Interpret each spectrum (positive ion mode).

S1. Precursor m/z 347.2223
119.0842/3 <C9H11+>
121.0640/11 <C8H9O+>
131.0849/3 <C10H11+>
133.1012/3 <C10H13+>
145.1021/4 <C11H13+>
159.1174/7 <C12H15+>
163.1115/6 <C11H15O+>
171.1180/4 <C13H15+>
174.1322/4
197.1327/3 <C15H17+>
203.1500/3
293.1885/4 <C21H25O+ (3 H2O lost)>
311.2019/13 <C21H27O2+ (2 H2O lost)>
313.1985/3
329.1803/3
329.2118/7 <C21H29O3+ (H2O lost)>
330.2117/6
347.2227/100 <C21H31O4+ precursor>
Assignment: Ion formula C21H31O4+; adduct and structure open. Elutes at 2.6 min.
Candidates, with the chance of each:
Corticosterone, CC12CCC(=O)C=C1CCC1C2C(O)CC2(C)C(C(=O)CO)CCC12 as [M+H]+ 7%
Lineolon, CC(=O)C1CCC2(O)C3(O)CC=C4CC(O)CCC4(C)C3CC(O)C12C as [M+H-H2O]+ 5%
not listed 88%

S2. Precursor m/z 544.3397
86.0972/4
125.0013/4
184.0738/100 <C5H15NO4P+>
185.0752/7
498.4943/3
542.3163/9
544.3419/54 <C28H51NO7P+ precursor>
Assignment: Likely formula C28H50NO7P ([M+H]+, ion C28H51NO7P+). Elutes at 3.8 min.

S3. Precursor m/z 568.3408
125.0013/4
184.0739/100 <C5H15NO4P+>
185.0786/5
566.3228/4
568.3421/50 <C30H51NO7P+ precursor>
Assignment: Ion formula C30H51NO7P+; adduct and structure open. Class: Glycerophospholipids. Elutes at 3.8 min.

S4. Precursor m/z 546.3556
104.1076/25 <C5H14NO+>
125.0023/9
184.0734/66 <C5H15NO4P+>
185.0816/5 <C9H13O4+>
258.1181/2
287.1615/2
518.3131/2
519.3260/2
526.3220/2
528.3423/3 <C28H51NO6P+ (H2O lost)>
544.3448/2
546.3565/100 <C28H53NO7P+ precursor>
Assignment: Lipid: LPC 20:3 (C28H52NO7P, [M+H]+). The chain is known only by its carbons and double bonds. Elutes at 4.2 min.

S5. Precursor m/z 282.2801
83.0861/4 <C6H11+>
95.0865/2 <C7H11+>
97.1010/4 <C7H13+>
100.0767/3 <C5H10NO+>
109.1023/2 <C8H13+>
111.0808/3 <C7H11O+>
111.1175/3 <C8H15+>
114.0920/3 <C6H12NO+>
121.1019/3 <C9H13+>
128.1083/2 <C7H14NO+>
135.1179/3 <C10H15+>
142.1230/2 <C8H16NO+>
149.1332/3 <C11H17+>
184.1705/2 <C11H22NO+ (C7H14 lost)>
247.2420/7 <C18H31+ (H2O + NH3 lost)>
265.2533/12 <C18H33O+ (NH3 lost)>
266.2555/2
282.2798/100 <C18H36NO+ precursor>
Assignment: Ion formula C18H36NO+; adduct and structure open. Class: Fatty Acyls. Elutes at 6.5 min.

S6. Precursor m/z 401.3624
107.0796/11
109.1002/100 <C8H13+>
127.1123/68 <C8H15O+>
133.9769/13
184.9629/11
289.7716/9
293.0295/12
321.1796/9
339.2295/16
345.8151/12
355.8304/10
358.3167/10
365.0200/11
365.3305/22
366.3437/13
376.8531/9
383.3571/13
399.2523/10
Assignment: Ion formula C24H49O4+; adduct and structure open. Elutes at 7.9 min.

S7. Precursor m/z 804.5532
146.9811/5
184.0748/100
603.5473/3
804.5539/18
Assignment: [M+H]+ of PC 38:7, C46H78NO8P. Elutes at 10.4 min.

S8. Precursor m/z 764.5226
184.0736/3
313.2742/4
623.5030/100 <C41H67O4+>
624.5059/44
625.5091/8
764.5217/86 <C43H75NO8P+ precursor>
Assignment: Lipid: PE 38:6 (C43H74NO8P, [M+H]+). Only the total of carbons and double bonds is known. Elutes at 10.8 min.

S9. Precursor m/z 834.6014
125.0014/4
184.0739/100 <C5H15NO4P+>
185.0764/5
834.6021/67 <C48H85NO8P+ precursor>
Assignment: [M+H]+ of PC 40:6, C48H84NO8P. Elutes at 11.6 min.

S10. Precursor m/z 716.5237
111.0736/4
137.1402/4
141.1603/5
175.1462/4
263.2113/4
306.2765/7
307.2923/4
313.2710/6
337.2714/6 <C21H37O3+>
395.2607/4
481.2974/4
497.2676/5
498.2919/6
522.6304/4
575.5037/100 <C37H67O4+>
576.4222/4
576.5104/53 <C33H71NO4P+>
716.5267/44 <C39H75NO8P+ precursor>
Assignment: phosphatidylethanolamine; PE 34:2; C39H74NO8P; [M+H]+. Sum composition; the individual chains are not resolved. Elutes at 11.6 min.

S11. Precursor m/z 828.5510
86.0959/7 <C5H12N+>
146.9818/21 <C2H5NaO4P+>
184.0746/1
226.9505/3
441.2395/2
513.2417/3
623.5059/8
624.5051/3 <C35H72NNaO4P+>
645.4854/39
646.4876/16
647.4907/3
769.4791/37 <C43H71NaO8P+ (C3H9N lost)>
770.4798/15
771.4829/4
828.5511/100 <C46H80NNaO8P+ precursor>
Assignment: Ion formula C46H80NNaO8P+; adduct and structure open. Class: Glycerophospholipids. Elutes at 14.6 min.

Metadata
Species: Mus musculus
MS platform: Bruker impact HD (Q-TOF)
Study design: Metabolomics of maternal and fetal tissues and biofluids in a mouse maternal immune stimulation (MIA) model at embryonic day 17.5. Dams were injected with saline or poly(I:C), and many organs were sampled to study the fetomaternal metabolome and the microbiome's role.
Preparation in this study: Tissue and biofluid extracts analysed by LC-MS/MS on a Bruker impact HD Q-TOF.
Treatment: saline (vehicle control)
Time: embryonic day 17.5
Material: serum
Title: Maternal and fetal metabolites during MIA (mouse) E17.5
